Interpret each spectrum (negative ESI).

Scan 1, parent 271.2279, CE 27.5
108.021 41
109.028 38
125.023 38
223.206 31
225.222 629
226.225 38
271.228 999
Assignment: The ion is C16H31O3-. Likely class: Fatty Acyls.
Annotated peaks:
m/z 271.228 C16H31O3- (precursor)
m/z 225.222 C15H29O- (CH2O2 lost)
m/z 223.206 C15H27O- (CH4O2 lost)

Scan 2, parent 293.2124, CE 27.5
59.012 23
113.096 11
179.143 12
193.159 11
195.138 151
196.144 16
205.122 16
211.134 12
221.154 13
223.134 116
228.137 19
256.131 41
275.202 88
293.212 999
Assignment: The ion is C18H29O3-. Likely class: Fatty Acyls.
Annotated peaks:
m/z 293.212 C18H29O3- (precursor)
m/z 275.202 C18H27O2- (H2O lost)
m/z 223.134 C13H19O3- (C5H10 lost)
m/z 221.154 C14H21O2- (C4H8O lost)
m/z 211.134 C12H19O3- (C6H10 lost)
m/z 195.138 C12H19O2- (C6H10O lost)
m/z 193.159 C13H21O-
m/z 179.143 C12H19O-

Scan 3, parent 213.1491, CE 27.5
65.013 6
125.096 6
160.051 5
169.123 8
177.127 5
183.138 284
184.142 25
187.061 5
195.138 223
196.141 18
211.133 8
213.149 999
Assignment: The ion is C12H21O3-.
Annotated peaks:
m/z 213.149 C12H21O3- (precursor)
m/z 195.138 C12H19O2- (H2O lost)
m/z 183.138 C11H19O2- (CH2O lost)

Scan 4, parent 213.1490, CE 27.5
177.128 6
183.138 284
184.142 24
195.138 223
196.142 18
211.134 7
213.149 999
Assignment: The ion is C12H21O3-.
Annotated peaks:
m/z 213.149 C12H21O3- (precursor)
m/z 195.138 C12H19O2- (H2O lost)
m/z 183.138 C11H19O2- (CH2O lost)

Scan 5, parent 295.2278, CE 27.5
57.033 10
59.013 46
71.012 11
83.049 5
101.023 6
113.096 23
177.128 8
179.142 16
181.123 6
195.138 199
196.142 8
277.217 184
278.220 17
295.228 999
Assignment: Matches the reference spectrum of FA 18:2;O: C18H32O3, ion [M-H]-. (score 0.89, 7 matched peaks).
Annotated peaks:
m/z 295.228 C18H31O3- (precursor)
m/z 277.217 C18H29O2- (H2O lost)
m/z 195.138 C12H19O2-
m/z 181.123 C11H17O2-
m/z 177.128 C12H17O-
m/z 113.096 C7H13O-

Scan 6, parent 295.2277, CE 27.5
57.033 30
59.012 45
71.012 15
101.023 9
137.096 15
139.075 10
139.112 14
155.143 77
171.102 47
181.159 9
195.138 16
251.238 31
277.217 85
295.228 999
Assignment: The ion is C18H31O3-.
Annotated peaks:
m/z 295.228 C18H31O3- (precursor)
m/z 277.217 C18H29O2- (H2O lost)
m/z 251.238 C17H31O- (CO2 lost)
m/z 181.159 C12H21O-
m/z 171.102 C9H15O3-
m/z 155.143 C10H19O-

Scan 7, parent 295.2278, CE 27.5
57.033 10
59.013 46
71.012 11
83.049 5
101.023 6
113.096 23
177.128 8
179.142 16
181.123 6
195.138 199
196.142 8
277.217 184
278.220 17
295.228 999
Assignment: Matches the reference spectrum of FA 18:2;O: C18H32O3, ion [M-H]-. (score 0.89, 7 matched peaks).
Annotated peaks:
m/z 295.228 C18H31O3- (precursor)
m/z 277.217 C18H29O2- (H2O lost)
m/z 195.138 C12H19O2-
m/z 181.123 C11H17O2-
m/z 177.128 C12H17O-
m/z 113.096 C7H13O-

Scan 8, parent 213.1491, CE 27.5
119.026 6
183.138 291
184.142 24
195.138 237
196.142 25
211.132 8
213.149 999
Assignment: The ion is C12H21O3-.
Annotated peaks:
m/z 213.149 C12H21O3- (precursor)
m/z 195.138 C12H19O2- (H2O lost)
m/z 183.138 C11H19O2- (CH2O lost)

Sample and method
Source given for the study: Catalpa ovata
Acquired on: Q Exactive
Dataset: Reference metabolome of Catalpa ovata, several tissues, redundant spectra removed
